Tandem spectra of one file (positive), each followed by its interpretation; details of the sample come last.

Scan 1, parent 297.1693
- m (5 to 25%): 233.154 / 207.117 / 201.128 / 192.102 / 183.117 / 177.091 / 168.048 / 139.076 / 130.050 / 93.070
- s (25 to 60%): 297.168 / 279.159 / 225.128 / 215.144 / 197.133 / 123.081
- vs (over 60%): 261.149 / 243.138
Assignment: The ion is C16H25O5+. This ion alone may not settle the call. Estimated probability 0.94. Eluted at 2.7 min.
Assigned peaks: m/z 297.168 C16H25O5+ precursor; m/z 279.159 C16H23O4+ loss of H2O; m/z 261.149 C16H21O3+ loss of 2 H2O; m/z 243.138 C16H19O2+ loss of 3 H2O; m/z 233.154 C15H21O2+ loss of CH2O2 + H2O; m/z 225.128 C16H17O+ loss of H8O4; m/z 215.144 C15H19O+ loss of CH6O4; m/z 207.117 C16H15+ loss of H10O5; m/z 201.128 C14H17O+ loss of C2H8O4; m/z 197.133 C15H17+; m/z 183.117 C14H15+; m/z 177.091 C11H13O2+; m/z 139.076 C8H11O2+; m/z 123.081 C8H11O+; m/z 93.070 C7H9+

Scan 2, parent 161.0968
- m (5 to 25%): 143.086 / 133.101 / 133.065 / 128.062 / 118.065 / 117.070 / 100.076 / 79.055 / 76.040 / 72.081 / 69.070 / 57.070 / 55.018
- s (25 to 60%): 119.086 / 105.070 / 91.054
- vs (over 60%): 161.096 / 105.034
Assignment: Precursor ion composition C11H13O+; no structure assigned. Eluted at 2.7 min.
Assigned peaks: m/z 161.096 C11H13O+ precursor; m/z 143.086 C11H11+ loss of H2O; m/z 133.065 C9H9O+ loss of C2H4; m/z 119.086 C9H11+ loss of C2H2O; m/z 117.070 C9H9+ loss of C2H4O; m/z 105.070 C8H9+ loss of C3H4O; m/z 105.034 C7H5O+ loss of C4H8; m/z 91.054 C7H7+ loss of C4H6O; m/z 79.055 C6H7+ loss of C5H6O; m/z 69.070 C5H9+ loss of C6H4O; m/z 57.070 C4H9+; m/z 55.018 C3H3O+

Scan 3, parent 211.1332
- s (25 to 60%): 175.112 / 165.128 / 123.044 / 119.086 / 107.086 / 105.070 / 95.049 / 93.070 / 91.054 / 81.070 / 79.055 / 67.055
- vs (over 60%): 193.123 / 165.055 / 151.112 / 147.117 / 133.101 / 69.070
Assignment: The ion is C12H19O3+. Estimated probability 1.00. Eluted at 2.7 min.
Assigned peaks: m/z 193.123 C12H17O2+ loss of H2O; m/z 175.112 C12H15O+ loss of 2 H2O; m/z 165.128 C11H17O+ loss of CH2O2; m/z 151.112 C10H15O+ loss of C2H4O2; m/z 147.117 C11H15+ loss of CH2O2 + H2O; m/z 123.044 C7H7O2+ loss of C5H12O; m/z 119.086 C9H11+ loss of C3H8O3; m/z 107.086 C8H11+; m/z 105.070 C8H9+; m/z 95.049 C6H7O+; m/z 93.070 C7H9+; m/z 91.054 C7H7+; m/z 81.070 C6H9+; m/z 79.055 C6H7+; m/z 69.070 C5H9+; m/z 67.055 C5H7+

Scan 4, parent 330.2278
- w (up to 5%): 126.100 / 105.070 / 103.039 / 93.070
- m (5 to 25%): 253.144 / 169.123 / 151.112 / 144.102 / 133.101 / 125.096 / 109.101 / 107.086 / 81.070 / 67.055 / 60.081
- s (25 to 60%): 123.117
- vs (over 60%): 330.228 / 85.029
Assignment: CAR 10:1;O, C17H31NO5, [M+H]+; acylcarnitine by its class-specific fragments. Eluted at 2.7 min.
Assigned peaks: m/z 330.228 C17H32NO5+ precursor; m/z 253.144 C14H21O4+ loss of C3H11NO; m/z 169.123 C10H17O2+; m/z 151.112 C10H15O+; m/z 144.102 C7H14NO2+; m/z 125.096 C8H13O+; m/z 123.117 C9H15+; m/z 109.101 C8H13+; m/z 107.086 C8H11+; m/z 85.029 C4H5O2+; m/z 81.070 C6H9+; m/z 67.055 C5H7+; m/z 60.081 C3H10N+

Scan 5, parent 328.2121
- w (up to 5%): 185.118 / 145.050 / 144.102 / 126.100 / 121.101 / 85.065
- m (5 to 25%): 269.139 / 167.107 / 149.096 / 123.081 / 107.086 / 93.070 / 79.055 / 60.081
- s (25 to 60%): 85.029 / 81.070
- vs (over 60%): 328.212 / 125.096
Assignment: acylcarnitine; CAR 10:2;O; C17H29NO5; [M+H]+. Eluted at 2.7 min.
Assigned peaks: m/z 328.212 C17H30NO5+ precursor; m/z 269.139 C14H21O5+ loss of C3H9N; m/z 167.107 C10H15O2+; m/z 149.096 C10H13O+; m/z 144.102 C7H14NO2+; m/z 125.096 C8H13O+; m/z 123.081 C8H11O+; m/z 107.086 C8H11+; m/z 93.070 C7H9+; m/z 85.029 C4H5O2+; m/z 81.070 C6H9+; m/z 79.055 C6H7+; m/z 60.081 C3H10N+

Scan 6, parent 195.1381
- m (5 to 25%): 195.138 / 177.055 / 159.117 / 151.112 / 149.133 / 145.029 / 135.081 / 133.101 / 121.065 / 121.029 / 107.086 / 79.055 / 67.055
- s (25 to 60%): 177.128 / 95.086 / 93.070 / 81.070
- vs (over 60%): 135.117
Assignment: The ion is C12H19O2+. May be an in-source fragment. Estimated probability 1.00. Eluted at 2.7 min.
Assigned peaks: m/z 195.138 C12H19O2+ precursor; m/z 177.128 C12H17O+ loss of H2O; m/z 159.117 C12H15+ loss of 2 H2O; m/z 151.112 C10H15O+ loss of C2H4O; m/z 149.133 C11H17+ loss of CH2O2; m/z 135.117 C10H15+ loss of C2H4O2; m/z 135.081 C9H11O+ loss of C3H8O; m/z 121.065 C8H9O+ loss of C4H10O; m/z 107.086 C8H11+ loss of C4H8O2; m/z 95.086 C7H11+; m/z 93.070 C7H9+; m/z 81.070 C6H9+; m/z 79.055 C6H7+; m/z 67.055 C5H7+

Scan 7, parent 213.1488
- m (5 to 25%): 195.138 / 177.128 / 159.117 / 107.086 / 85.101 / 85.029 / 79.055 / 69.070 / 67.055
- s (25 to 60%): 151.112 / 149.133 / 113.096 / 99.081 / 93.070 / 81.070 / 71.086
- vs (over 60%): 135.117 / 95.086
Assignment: The ion is C12H21O3+. Estimated probability 1.00. Eluted at 2.6 min.
Assigned peaks: m/z 195.138 C12H19O2+ loss of H2O; m/z 177.128 C12H17O+ loss of 2 H2O; m/z 159.117 C12H15+ loss of 3 H2O; m/z 151.112 C10H15O+ loss of C2H6O2; m/z 149.133 C11H17+ loss of CH2O2 + H2O; m/z 135.117 C10H15+ loss of C2H6O3; m/z 113.096 C7H13O+; m/z 107.086 C8H11+; m/z 99.081 C6H11O+; m/z 95.086 C7H11+; m/z 93.070 C7H9+; m/z 85.101 C6H13+; m/z 85.029 C4H5O2+; m/z 81.070 C6H9+; m/z 79.055 C6H7+; m/z 71.086 C5H11+; m/z 69.070 C5H9+; m/z 67.055 C5H7+

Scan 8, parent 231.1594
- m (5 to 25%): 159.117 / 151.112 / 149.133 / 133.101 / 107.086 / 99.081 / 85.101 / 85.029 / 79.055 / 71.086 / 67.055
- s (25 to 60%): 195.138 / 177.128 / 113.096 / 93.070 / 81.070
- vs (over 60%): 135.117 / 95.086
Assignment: Ion C12H23O4+, likely [M+H]+ of C12H22O4; structure open. Estimated probability 0.98. Eluted at 2.7 min.
Assigned peaks: m/z 195.138 C12H19O2+ loss of 2 H2O; m/z 177.128 C12H17O+ loss of 3 H2O; m/z 159.117 C12H15+ loss of H8O4; m/z 151.112 C10H15O+ loss of C2H8O3; m/z 149.133 C11H17+ loss of CH6O4; m/z 135.117 C10H15+ loss of C2H8O4; m/z 113.096 C7H13O+; m/z 107.086 C8H11+; m/z 99.081 C6H11O+; m/z 95.086 C7H11+; m/z 93.070 C7H9+; m/z 85.101 C6H13+; m/z 85.029 C4H5O2+; m/z 81.070 C6H9+; m/z 79.055 C6H7+; m/z 71.086 C5H11+; m/z 67.055 C5H7+

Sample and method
Organism or sample type: Homo sapiens
MS platform: Q Exactive
Preparation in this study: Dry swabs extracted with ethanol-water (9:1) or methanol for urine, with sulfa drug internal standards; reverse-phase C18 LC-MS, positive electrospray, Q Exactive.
Sample metadata: method: C18 positive ESI, Q Exactive; clinical group: healthy; extract: methanol; material: urine
Project: Amerindians UrbanizationGradient
